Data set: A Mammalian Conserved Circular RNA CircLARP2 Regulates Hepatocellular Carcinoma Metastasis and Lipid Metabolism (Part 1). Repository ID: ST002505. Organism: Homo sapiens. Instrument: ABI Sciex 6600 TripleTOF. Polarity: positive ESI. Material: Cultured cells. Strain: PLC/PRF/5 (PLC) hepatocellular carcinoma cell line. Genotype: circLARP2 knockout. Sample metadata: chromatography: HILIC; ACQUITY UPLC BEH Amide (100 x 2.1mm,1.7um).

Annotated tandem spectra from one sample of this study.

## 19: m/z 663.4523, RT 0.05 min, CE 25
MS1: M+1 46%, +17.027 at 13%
495.2649 | 100 [C30H40O4P+ (C12H24 lost)]; 551.3275 | 76 [C34H48O4P+ (C8H16 lost)]; 607.3899 | 44 [C38H56O4P+ (C4H8 lost)]; 439.2021 | 20 [C26H32O4P+]; 663.4506 | 16 [C42H64O4P+ (precursor)]; 383.1400 | 3 [C22H24O4P+]; 90.9768 | 3
ID: Level 2: Tris(2,4-di-tert-butylphenyl)phosphate | C42H63O4P | [M+H]+ | CC(C)(C)c1ccc(OP(=O)(Oc2ccc(C(C)(C)C)cc2C(C)(C)C)Oc2ccc(C(C)(C)C)cc2C(C)(C)C)c(C(C)(C)C)c1

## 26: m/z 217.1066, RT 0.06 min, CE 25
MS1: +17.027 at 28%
217.1060 | 100 [C10H17O5+ (precursor)]; 155.0699 | 66 [C8H11O3+ (C2H6O2 lost)]; 173.0804 | 64 [C8H13O4+ (C2H4O lost)]; 111.0441 | 27 [C6H7O2+ (C4H10O3 lost)]; 80.9482 | 24; 90.9768 | 9; 129.0544 | 9 [C6H9O3+ (C4H8O2 lost)]; 199.0958 | 8 [C10H15O4+ (H2O lost)]; 89.0600 | 7 [C4H9O2+ (C6H8O3 lost)]; 133.1010 | 5; 161.1318 | 4; 119.0852 | 4 [C9H11+ (CH6O5 lost)]; 143.0699 | 3 [C7H11O3+ (C3H6O2 lost)]; 101.0598 | 3 [C5H9O2+ (C5H8O3 lost)]; 147.1159 | 3; 135.1163 | 3; 83.0856 | 3 [C6H11+ (C4H6O5 lost)]; 129.1017 | 3; 121.1012 | 2; 83.0496 | 2; 175.1473 | 2; 139.0745 | 2; 85.0651 | 2; 199.1473 | 2; 81.0700 | 2; 109.1012 | 2; 105.0699 | 1; 200.0984 | 1; 95.0854 | 1; 127.0748 | 1; 111.0800 | 1
ID: Ion formula C10H17O5+; adduct and structure open.

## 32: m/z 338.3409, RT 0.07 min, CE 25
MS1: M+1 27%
338.3409 | 100 [C22H44NO+ (precursor)]; 303.3041 | 27 [C22H39+ (H2O + NH3 lost)]; 321.3149 | 25 [C22H41O+ (NH3 lost)]; 97.1015 | 18 [C7H13+]; 83.0858 | 13 [C6H11+]; 111.1166 | 12 [C8H15+]; 95.0858 | 10 [C7H11+]; 90.9768 | 10; 81.0702 | 10 [C6H9+]; 149.1322 | 10 [C11H17+ (C11H27NO lost)]; 184.8884 | 9; 135.1168 | 9 [C10H15+]; 109.1012 | 7 [C8H13+]; 128.1069 | 7 [C7H14NO+]; 100.0757 | 7 [C5H10NO+]; 114.0912 | 7 [C6H12NO+]; 80.9482 | 6; 292.8360 | 6; 111.0803 | 6 [C7H11O+]; 123.1163 | 6 [C9H15+]; 85.1016 | 6 [C6H13+]; 268.2621 | 6; 121.1011 | 5 [C9H13+]; 163.1474 | 4 [C12H19+ (C10H25NO lost)]; 125.1321 | 4 [C9H17+]; 177.1620 | 4; 226.2152 | 4; 97.0647 | 4 [C6H9O+]; 125.0959 | 4 [C8H13O+]; 212.2010 | 4 [C13H26NO+ (C9H18 lost)]; 142.1225 | 4 [C8H16NO+ (C14H28 lost)]; 139.1110 | 3 [C9H15O+ (C13H29N lost)]; 170.9578 | 3; 282.2756 | 3; 156.1385 | 3 [C9H18NO+ (C13H26 lost)]; 137.1318 | 3 [C10H17+]
ID: Ion C22H44NO+, likely [M+H]+ of C22H43NO; structure open. Class: Fatty Acyls.

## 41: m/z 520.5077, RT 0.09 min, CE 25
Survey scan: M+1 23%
502.4970 | 100 [C34H64NO+ (H2O lost)]; 520.5084 | 87 [C34H66NO2+ (precursor)]; 264.2681 | 74 [C18H34N+]; 280.2626 | 37 [C18H34NO+]; 90.9771 | 21; 89.0598 | 18; 133.0852 | 13; 282.2784 | 11 [C18H36NO+]; 299.0608 | 11; 121.1009 | 10 [C9H13+]; 95.0854 | 10 [C7H11+]; 300.0631 | 9; 83.0859 | 8 [C6H11+]; 97.1013 | 6 [C7H13+]; 135.1168 | 6 [C10H15+]; 177.1123 | 5; 167.0553 | 5; 80.9478 | 5; 158.1086 | 5; 401.7470 | 5; 81.0704 | 4 [C6H9+]; 85.1015 | 4 [C6H13+]; 93.0699 | 4 [C7H9+]
ID: Cer 18:1;O2/16:0, C34H67NO3, [M+H-H2O]+; ceramide by its class-specific fragments. Double-bond positions are not determined.

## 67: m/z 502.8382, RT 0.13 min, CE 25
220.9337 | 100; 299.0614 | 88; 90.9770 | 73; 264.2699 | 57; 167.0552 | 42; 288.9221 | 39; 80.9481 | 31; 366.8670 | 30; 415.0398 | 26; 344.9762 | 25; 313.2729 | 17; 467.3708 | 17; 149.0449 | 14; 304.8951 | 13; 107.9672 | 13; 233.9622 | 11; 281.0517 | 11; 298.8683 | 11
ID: Not annotated.
